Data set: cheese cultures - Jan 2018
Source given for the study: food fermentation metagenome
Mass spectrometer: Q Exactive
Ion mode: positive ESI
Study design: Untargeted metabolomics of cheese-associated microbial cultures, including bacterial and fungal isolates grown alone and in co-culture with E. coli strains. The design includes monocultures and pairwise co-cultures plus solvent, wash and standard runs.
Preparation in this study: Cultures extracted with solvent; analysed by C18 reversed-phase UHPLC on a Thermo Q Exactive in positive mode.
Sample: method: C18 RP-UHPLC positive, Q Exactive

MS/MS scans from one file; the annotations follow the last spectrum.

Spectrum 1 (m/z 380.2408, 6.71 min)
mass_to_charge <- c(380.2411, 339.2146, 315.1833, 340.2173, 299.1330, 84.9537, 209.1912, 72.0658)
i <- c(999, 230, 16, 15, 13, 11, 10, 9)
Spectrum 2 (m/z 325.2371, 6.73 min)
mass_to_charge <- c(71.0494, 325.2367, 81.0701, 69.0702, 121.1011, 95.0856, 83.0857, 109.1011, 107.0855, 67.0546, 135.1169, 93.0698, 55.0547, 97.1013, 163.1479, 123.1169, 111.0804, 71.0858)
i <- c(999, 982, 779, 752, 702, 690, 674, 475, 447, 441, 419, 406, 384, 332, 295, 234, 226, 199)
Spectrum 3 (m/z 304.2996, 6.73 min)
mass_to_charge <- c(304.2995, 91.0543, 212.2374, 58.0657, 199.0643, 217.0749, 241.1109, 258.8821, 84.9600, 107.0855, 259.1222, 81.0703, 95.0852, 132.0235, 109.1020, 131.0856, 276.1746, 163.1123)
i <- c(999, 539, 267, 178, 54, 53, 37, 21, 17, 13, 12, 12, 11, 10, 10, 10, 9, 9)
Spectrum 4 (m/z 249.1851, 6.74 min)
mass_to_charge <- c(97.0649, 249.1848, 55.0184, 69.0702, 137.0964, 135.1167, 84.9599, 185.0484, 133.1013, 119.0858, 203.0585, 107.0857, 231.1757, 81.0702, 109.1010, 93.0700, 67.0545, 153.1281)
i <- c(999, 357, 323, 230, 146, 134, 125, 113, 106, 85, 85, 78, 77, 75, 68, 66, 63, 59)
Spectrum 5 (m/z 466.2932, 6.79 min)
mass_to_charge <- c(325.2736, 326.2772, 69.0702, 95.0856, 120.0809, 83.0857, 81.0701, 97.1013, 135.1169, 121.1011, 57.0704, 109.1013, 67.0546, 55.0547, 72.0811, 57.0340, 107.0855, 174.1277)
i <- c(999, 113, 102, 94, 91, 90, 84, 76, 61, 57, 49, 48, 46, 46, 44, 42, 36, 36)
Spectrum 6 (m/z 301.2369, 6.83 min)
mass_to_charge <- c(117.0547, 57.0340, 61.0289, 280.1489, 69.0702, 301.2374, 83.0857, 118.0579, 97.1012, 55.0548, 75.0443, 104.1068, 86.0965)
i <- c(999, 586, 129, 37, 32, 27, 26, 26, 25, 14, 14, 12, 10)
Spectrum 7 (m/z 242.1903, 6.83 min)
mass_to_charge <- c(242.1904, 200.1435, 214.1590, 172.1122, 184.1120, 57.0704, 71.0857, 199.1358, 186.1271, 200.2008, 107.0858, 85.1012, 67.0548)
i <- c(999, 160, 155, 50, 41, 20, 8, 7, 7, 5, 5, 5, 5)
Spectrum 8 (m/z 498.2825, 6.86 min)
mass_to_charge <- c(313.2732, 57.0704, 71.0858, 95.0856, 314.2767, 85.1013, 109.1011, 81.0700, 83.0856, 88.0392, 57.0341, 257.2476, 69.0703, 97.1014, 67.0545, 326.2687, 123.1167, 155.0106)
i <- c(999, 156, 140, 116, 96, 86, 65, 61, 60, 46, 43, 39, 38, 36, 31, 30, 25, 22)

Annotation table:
1 (380.2408): Not annotated.
2 (325.2371): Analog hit: MG 16:1 | [M+H-H2O]+ | delta +13.9793 | +O -H2. Ion formula C19H33O4+. Suggests CH2 oxidized to a carbonyl. The scaffold is a hypothesis.
Assigned peaks: 55.0547: C4H7+; 67.0546: C5H7+; 69.0702: C5H9+; 71.0494: C4H7O+; 71.0858: C5H11+; 81.0701: C6H9+; 83.0857: C6H11+; 93.0698: C7H9+; 95.0856: C7H11+; 97.1013: C7H13+; 107.0855: C8H11+; 109.1011: C8H13+; 111.0804: C7H11O+; 121.1011: C9H13+; 123.1169: C9H15+; 135.1169: C10H15+; 163.1479: C12H19+; 325.2367: precursor
3 (304.2996): [M]+ of C21H38N: Benzododecinium, CCCCCCCCCCCC[N+](C)(C)Cc1ccccc1, or an isomer much like it. Likely class: Benzene and substituted derivatives.
Structure candidates for C21H38N [M]+, most likely first: Benzododecinium, CCCCCCCCCCCC[N+](C)(C)Cc1ccccc1: 94%; other: 6%
Assigned peaks: 58.0657: C3H8N+; 91.0543: C7H7+; 212.2374: C14H30N+ (C7H8 lost); 304.2995: precursor
4 (249.1851): Composition C16H25O2+; not identified further.
Assigned peaks: 55.0184: C3H3O+; 67.0545: C5H7+; 69.0702: C5H9+; 81.0702: C6H9+; 93.0700: C7H9+; 97.0649: C6H9O+; 107.0857: C8H11+; 109.1010: C8H13+; 119.0858: C9H11+; 133.1013: C10H13+; 135.1167: C10H15+; 137.0964: C9H13O+; 153.1281: C10H17O+ (C6H8O lost); 249.1848: precursor
5 (466.2932): Level 3: LPE 17:1 | C22H44NO7P | [M+H]+.
Assigned peaks: 55.0547: C4H7+; 57.0340: C3H5O+; 57.0704: C4H9+; 67.0546: C5H7+; 69.0702: C5H9+; 72.0811: C4H10N+; 81.0701: C6H9+; 83.0857: C6H11+; 95.0856: C7H11+; 97.1013: C7H13+; 109.1013: C8H13+; 120.0809: C8H10N+; 121.1011: C9H13+; 135.1169: C10H15+; 325.2736: C20H37O3+
6 (301.2369): Ion C17H33O4+, likely [M+H]+ of C17H32O4; structure open.
Structure candidates for C17H32O4 [M+H]+, most likely first: CCCCCCCCCCCC1OCC2OCC(O)C2O1: 12%; CCCCCCCCCCCC1OCC(COC(C)=O)O1 (in silico): 4%; other: 84%
Assigned peaks: 57.0340: C3H5O+; 61.0289: C2H5O2+; 117.0547: C5H9O3+; 301.2374: precursor
7 (242.1903): Composition C17H24N+; not identified further. Estimated probability 0.99.
Assigned peaks: 57.0704: C4H9+; 71.0857: C5H11+; 172.1122: C12H14N+ (C5H10 lost); 184.1120: C13H14N+ (C4H10 lost); 186.1271: C13H16N+ (C4H8 lost); 200.1435: C14H18N+ (C3H6 lost); 214.1590: C15H20N+ (C2H4 lost); 242.1904: precursor
8 (498.2825): Composition C22H45NO9P+; not identified further. Likely class: Glycerophospholipids.
Assigned peaks: 57.0341: C3H5O+; 57.0704: C4H9+; 71.0858: C5H11+; 81.0700: C6H9+; 83.0856: C6H11+; 85.1013: C6H13+; 88.0392: C3H6NO2+; 95.0856: C7H11+; 109.1011: C8H13+; 313.2732: C19H37O3+
